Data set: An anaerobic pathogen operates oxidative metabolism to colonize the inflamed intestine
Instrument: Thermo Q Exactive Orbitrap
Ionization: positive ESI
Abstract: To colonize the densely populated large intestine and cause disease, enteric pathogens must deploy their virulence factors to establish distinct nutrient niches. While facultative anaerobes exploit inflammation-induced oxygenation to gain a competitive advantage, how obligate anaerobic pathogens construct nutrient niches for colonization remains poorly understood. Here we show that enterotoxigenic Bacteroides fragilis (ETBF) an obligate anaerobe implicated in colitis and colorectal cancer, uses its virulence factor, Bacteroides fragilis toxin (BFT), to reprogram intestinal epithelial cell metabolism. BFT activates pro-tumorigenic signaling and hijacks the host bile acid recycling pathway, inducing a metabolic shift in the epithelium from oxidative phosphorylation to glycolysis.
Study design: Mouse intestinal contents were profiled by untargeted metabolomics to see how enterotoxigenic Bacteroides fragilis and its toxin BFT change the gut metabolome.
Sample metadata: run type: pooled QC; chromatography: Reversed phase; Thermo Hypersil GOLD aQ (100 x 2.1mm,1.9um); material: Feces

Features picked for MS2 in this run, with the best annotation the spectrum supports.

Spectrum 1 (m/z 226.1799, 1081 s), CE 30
55.055 20 C4H7+
67.054 30 C5H7+
69.070 18 C5H9+
81.070 63 C6H9+
95.086 49 C7H11+
98.125 16
107.085 33 C8H11+
122.004 15
131.085 25 C10H11+
173.133 63 C13H17+
180.175 30 C12H22N+
191.144 17 C13H19O+
209.154 30 C13H21O2+
226.180 100 C13H24NO2+ (precursor)
Interpretation: The ion is C13H24NO2+.

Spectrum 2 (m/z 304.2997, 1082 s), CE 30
57.070 2 C4H9+
71.086 1 C5H11+
80.050 15 C5H6N+
90.977 1
92.987 1
191.134 1
238.143 1
304.300 100 C21H38N+ (precursor)
Interpretation: Cetylpyridinium, CCCCCCCCCCCCCCCC[n+]1ccccc1 or a close isomer (C21H38N, [M]+). Class: Pyridines and derivatives.
Candidates for C21H38N [M]+, with the chance of each: 0.97 Cetylpyridinium, CCCCCCCCCCCCCCCC[n+]1ccccc1; 0.03 none of these

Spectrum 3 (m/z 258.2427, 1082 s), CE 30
57.070 7 C4H9+
58.065 5 C3H8N+
62.060 9 C2H8NO+
71.086 4 C5H11+
72.044 7 C3H6NO+
211.073 4
212.237 6 C14H30N+
230.248 77 C14H32NO+
240.232 28 C15H30NO+
258.243 100 C15H32NO2+ (precursor)
Interpretation: Ion C15H32NO2+, likely [M+H]+ of C15H31NO2; structure open. Class: Carboxylic acids and derivatives.
Candidates for C15H31NO2 [M+H]+, with the chance of each: 0.20 CCCCCCCCCCCCN(C=O)CCO (in silico); 0.80 none of these

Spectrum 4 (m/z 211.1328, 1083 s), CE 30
71.049 6 C4H7O+
81.070 6 C6H9+
95.086 7 C7H11+
109.101 4 C8H13+
111.044 8 C6H7O2+
123.081 46 C8H11O+
141.092 3
151.112 9 C10H15O+
153.091 36 C9H13O2+
165.128 6 C11H17O+
166.170 3
182.177 3
193.122 5 C12H17O2+
193.158 7
211.133 100 C12H19O3+ (precursor)
Interpretation: The ion is C12H19O3+.

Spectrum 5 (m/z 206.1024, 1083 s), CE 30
59.948 5
73.028 100 C3H5O2+
88.076 9 C4H10NO+
112.918 5
114.091 7 C6H12NO+
116.053 10
160.097 61 C7H14NO3+
179.206 5
206.102 69 C8H16NO5+ (precursor)
Interpretation: Ion C8H16NO5+, likely [M+H]+ of C8H15NO5; structure open. Class: Carboxylic acids and derivatives.
Candidates for C8H15NO5 [M+H]+, with the chance of each: 0.12 O=COCCN(CCO)CCOC=O (in silico); 0.88 none of these

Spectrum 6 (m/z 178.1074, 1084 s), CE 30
58.065 13 C3H8N+
73.029 54 C3H5O2+
84.099 9
88.022 24
88.076 17 C4H10NO+
106.086 17 C4H12NO2+
114.092 13 C6H12NO+
119.049 28
132.102 81 C6H14NO2+
158.823 10
178.108 100 C7H16NO4+ (precursor)
Interpretation: The ion is C7H16NO4+. Class: Carboxylic acids and derivatives.
Candidates for C7H15NO4 [M+H]+, with the chance of each: 0.21 2-[bis(2-hydroxyethyl)amino]ethyl formate, O=COCCN(CCO)CCO; 0.79 none of these

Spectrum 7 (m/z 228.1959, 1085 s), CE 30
55.055 20 C4H7+
67.054 26 C5H7+
69.070 32 C5H9+
81.070 43 C6H9+
83.086 36 C6H11+
93.070 20 C7H9+
95.086 100 C7H11+
97.102 24 C7H13+
109.101 60 C8H13+
119.086 11 C9H11+
123.116 10 C9H15+
133.101 16 C10H13+
135.117 12 C10H15+
151.148 12 C11H19+
175.148 83 C13H19+
193.159 50 C13H21O+
211.170 22 C13H23O2+
228.196 28 C13H26NO2+ (precursor)
Interpretation: The ion is C13H26NO2+. Class: Fatty Acyls.

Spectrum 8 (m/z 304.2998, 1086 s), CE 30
57.070 2 C4H9+
71.085 2 C5H11+
80.050 15 C5H6N+
98.905 1
210.010 2
304.300 100 C21H38N+ (precursor)
Interpretation: Cetylpyridinium, CCCCCCCCCCCCCCCC[n+]1ccccc1 or a close isomer (C21H38N, [M]+). Class: Pyridines and derivatives.
Candidates for C21H38N [M]+, with the chance of each: 0.97 Cetylpyridinium, CCCCCCCCCCCCCCCC[n+]1ccccc1; 0.03 none of these

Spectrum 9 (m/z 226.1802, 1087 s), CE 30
67.054 22 C5H7+
79.937 13
81.070 51 C6H9+
90.977 20
93.070 24 C7H9+
95.086 56 C7H11+
107.085 27 C8H11+
131.086 16 C10H11+
163.148 38 C12H19+
173.133 46 C13H17+
191.143 17 C13H19O+
211.771 17
226.180 100 C13H24NO2+ (precursor)
Interpretation: The ion is C13H24NO2+.

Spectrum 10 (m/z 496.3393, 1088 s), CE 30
57.070 9 C4H9+
60.081 7 C3H10N+
71.086 7 C5H11+
85.102 5 C6H13+
86.097 19 C5H12N+
95.086 8 C7H11+
104.107 87 C5H14NO+
125.000 6 C2H6O4P+
184.074 100 C5H15NO4P+
225.221 10 C15H29O+
299.258 47 C18H35O3+
317.269 10 C18H37O4+
478.330 14 C24H49NO6P+
496.340 77 C24H51NO7P+ (precursor)
Interpretation: Level 3: LPC 16:0 | C24H50NO7P | [M+H]+.

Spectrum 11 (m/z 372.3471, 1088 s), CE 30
55.054 28 C4H7+
57.070 44 C4H9+
69.070 57 C5H9+
81.070 34 C6H9+
83.086 72 C6H11+
95.086 50 C7H11+
97.101 84 C7H13+
101.117 22
107.967 43
111.117 42 C8H15+
123.117 19 C9H15+
203.987 21
211.081 37
319.300 51 C22H39O+
336.327 36 C22H42NO+
354.337 100 C22H44NO2+
355.321 64 C22H43O3+
Interpretation: The ion is C22H46NO3+.

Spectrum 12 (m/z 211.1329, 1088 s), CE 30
53.000 3
57.070 3 C4H9+
71.050 6 C4H7O+
81.070 4 C6H9+
83.086 5 C6H11+
95.086 6 C7H11+
111.044 8 C6H7O2+
115.012 4
123.081 42 C8H11O+
125.096 4 C8H13O+
153.091 37 C9H13O2+
165.129 4
175.148 4
193.159 4
211.133 100 C12H19O3+ (precursor)
Interpretation: The ion is C12H19O3+.

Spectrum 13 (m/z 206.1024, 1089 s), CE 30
73.028 100 C3H5O2+
88.076 8 C4H10NO+
114.091 12 C6H12NO+
116.053 10
160.097 81 C7H14NO3+
182.952 7
206.103 91 C8H16NO5+ (precursor)
Interpretation: Ion C8H16NO5+, likely [M+H]+ of C8H15NO5; structure open. Class: Carboxylic acids and derivatives.
Candidates for C8H15NO5 [M+H]+, with the chance of each: 0.12 O=COCCN(CCO)CCOC=O (in silico); 0.88 none of these

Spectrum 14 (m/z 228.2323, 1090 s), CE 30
55.055 6 C4H7+
67.054 13 C5H7+
69.070 12 C5H9+
81.070 24 C6H9+
83.086 20 C6H11+
95.086 45 C7H11+
97.101 16 C7H13+
109.101 30 C8H13+
111.081 6 C7H11O+
129.091 5
133.101 9
147.116 5
149.133 5
151.149 7 C11H19+
175.148 41
193.158 20
211.170 12
228.232 100 C14H30NO+ (precursor)
Interpretation: The ion is C14H30NO+.

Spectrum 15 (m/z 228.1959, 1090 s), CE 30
55.054 28 C4H7+
57.070 12 C4H9+
67.054 33 C5H7+
69.070 21 C5H9+
71.086 13 C5H11+
81.070 49 C6H9+
83.086 40 C6H11+
95.086 100 C7H11+
97.101 31 C7H13+
109.101 66 C8H13+
119.086 15 C9H11+
123.117 13 C9H15+
133.101 21 C10H13+
135.117 17 C10H15+
175.148 81 C13H19+
193.159 47 C13H21O+
211.169 23 C13H23O2+
228.197 38 C13H26NO2+ (precursor)
Interpretation: The ion is C13H26NO2+. Class: Fatty Acyls.

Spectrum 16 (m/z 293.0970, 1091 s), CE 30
123.024 81 C7H4FO+
123.941 7
197.060 13 C13H9O2+
230.225 4
293.097 100 C19H14FO2+ (precursor)
Interpretation: Ion C19H14FO2+, likely [M+H]+ of C19H13FO2; structure open. Class: Benzene and substituted derivatives.
Candidates for C19H13FO2 [M+H]+, with the chance of each: 0.14 (2-fluorophenyl)-(4-phenoxyphenyl)methanone, O=C(c1ccc(Oc2ccccc2)cc1)c1ccccc1F; 0.06 (4-fluorophenyl)-(4-phenoxyphenyl)methanone, O=C(c1ccc(F)cc1)c1ccc(Oc2ccccc2)cc1; 0.80 none of these

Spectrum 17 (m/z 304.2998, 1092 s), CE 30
57.070 3 C4H9+
80.050 16 C5H6N+
290.171 1
304.300 100 C21H38N+ (precursor)
Interpretation: The ion is C21H38N+. Class: Pyridines and derivatives.

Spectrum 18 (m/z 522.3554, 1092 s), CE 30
86.097 11 C5H12N+
107.966 7
184.074 100 C5H15NO4P+
200.948 4
210.823 4
335.145 5
522.357 14 C26H53NO7P+ (precursor)
Interpretation: lysophosphatidylcholine; LPC 18:1; C26H52NO7P; [M+H]+.

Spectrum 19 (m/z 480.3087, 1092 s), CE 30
62.060 23 C2H8NO+
81.070 7 C6H9+
86.976 7
107.967 9
109.102 10 C8H13+
121.145 7
146.879 6
308.296 16 C20H38NO+
339.290 100 C21H39O3+
398.725 8
Interpretation: [M+H]+ of LPE 18:1, C23H46NO7P (rule-based lipid annotation). The chain is known only by its carbons and double bonds.

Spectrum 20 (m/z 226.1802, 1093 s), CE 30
67.055 24 C5H7+
81.071 45 C6H9+
83.086 23 C6H11+
90.977 24
93.071 20 C7H9+
95.086 44 C7H11+
106.131 15
107.086 30 C8H11+
131.086 18 C10H11+
146.833 15
163.148 16 C12H19+
173.133 51 C13H17+
180.176 15 C12H22N+
191.144 23 C13H19O+
208.171 15
212.996 17
226.180 100 C13H24NO2+ (precursor)
Interpretation: The ion is C13H24NO2+.

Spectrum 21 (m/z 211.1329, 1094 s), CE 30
71.049 5 C4H7O+
95.085 7 C7H11+
109.101 5 C8H13+
111.044 8 C6H7O2+
123.080 43 C8H11O+
125.096 6 C8H13O+
151.112 7 C10H15O+
153.091 34 C9H13O2+
165.128 4 C11H17O+
175.148 4
193.122 5 C12H17O2+
211.133 100 C12H19O3+ (precursor)
Interpretation: Ion C12H19O3+, likely [M+H]+ of C12H18O3; structure open.

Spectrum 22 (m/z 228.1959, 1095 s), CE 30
55.055 22 C4H7+
67.054 34 C5H7+
69.070 14 C5H9+
81.070 48 C6H9+
83.086 58 C6H11+
95.086 90 C7H11+
97.101 31 C7H13+
107.086 12 C8H11+
109.101 82 C8H13+
111.080 13 C7H11O+
119.085 15 C9H11+
123.117 12 C9H15+
133.101 21 C10H13+
151.148 13 C11H19+
175.148 100 C13H19+
193.159 69 C13H21O+
211.169 27 C13H23O2+
228.197 47 C13H26NO2+ (precursor)
Interpretation: The ion is C13H26NO2+. Class: Fatty Acyls.

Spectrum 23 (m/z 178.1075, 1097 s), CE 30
58.065 15 C3H8N+
73.028 49 C3H5O2+
88.022 31
106.086 10 C4H12NO2+
108.067 10
114.091 11 C6H12NO+
119.049 13
132.102 75 C6H14NO2+
178.107 100 C7H16NO4+ (precursor)
Interpretation: The ion is C7H16NO4+. Class: Carboxylic acids and derivatives.
Candidates for C7H15NO4 [M+H]+, with the chance of each: 0.20 2-[bis(2-hydroxyethyl)amino]ethyl formate, O=COCCN(CCO)CCO; 0.80 none of these

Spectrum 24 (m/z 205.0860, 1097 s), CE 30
57.070 10 C4H9+
87.044 5 C4H7O2+
123.080 7 C8H11O+
149.023 100 C8H5O3+
Interpretation: The ion is C12H13O3+.

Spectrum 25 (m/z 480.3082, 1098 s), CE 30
50.911 40
65.961 36
71.086 58 C5H11+
268.878 45
327.745 41
339.289 100 C21H39O3+
Interpretation: Level 3: LPE 18:1 | C23H46NO7P | [M+H]+. The chain is known only by its carbons and double bonds.

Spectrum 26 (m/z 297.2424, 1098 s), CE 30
55.054 9 C4H7+
57.070 9 C4H9+
67.054 40 C5H7+
69.070 12 C5H9+
81.070 52 C6H9+
85.102 13 C6H13+
93.070 9 C7H9+
95.086 79 C7H11+
97.101 11 C7H13+
109.101 58 C8H13+
113.096 11 C7H13O+
121.101 14 C9H13+
123.116 22 C9H15+
141.127 11 C9H17O+
149.133 9 C11H17+
209.992 9
279.232 100 C18H31O2+
281.052 11
Interpretation: The ion is C18H33O3+.

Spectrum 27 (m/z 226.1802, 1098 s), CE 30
57.070 13 C4H9+
67.054 16 C5H7+
79.055 18 C6H7+
81.070 49 C6H9+
90.977 21
93.070 21 C7H9+
95.086 39 C7H11+
107.086 39 C8H11+
117.979 13
131.086 16 C10H11+
163.148 20 C12H19+
173.133 73 C13H17+
180.175 15 C12H22N+
191.142 24
208.169 18 C13H22NO+
209.155 20 C13H21O2+
226.181 100 C13H24NO2+ (precursor)
Interpretation: The ion is C13H24NO2+.

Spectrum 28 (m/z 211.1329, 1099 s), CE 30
71.049 4 C4H7O+
95.086 9 C7H11+
111.044 9 C6H7O2+
123.080 45 C8H11O+
151.112 7 C10H15O+
153.091 41 C9H13O2+
165.127 6 C11H17O+
193.122 6 C12H17O2+
211.133 100 C12H19O3+ (precursor)
Interpretation: Ion C12H19O3+, likely [M+H]+ of C12H18O3; structure open.

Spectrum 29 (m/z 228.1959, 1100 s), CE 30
55.055 31 C4H7+
67.054 41 C5H7+
69.070 27 C5H9+
81.070 39 C6H9+
83.086 54 C6H11+
93.070 12 C7H9+
95.086 100 C7H11+
97.101 30 C7H13+
109.101 68 C8H13+
111.080 14 C7H11O+
119.086 14 C9H11+
133.101 23 C10H13+
147.117 11 C11H15+
160.097 11
175.148 93 C13H19+
193.158 48 C13H21O+
211.170 30 C13H23O2+
228.196 40 C13H26NO2+ (precursor)
Interpretation: The ion is C13H26NO2+. Class: Fatty Acyls.
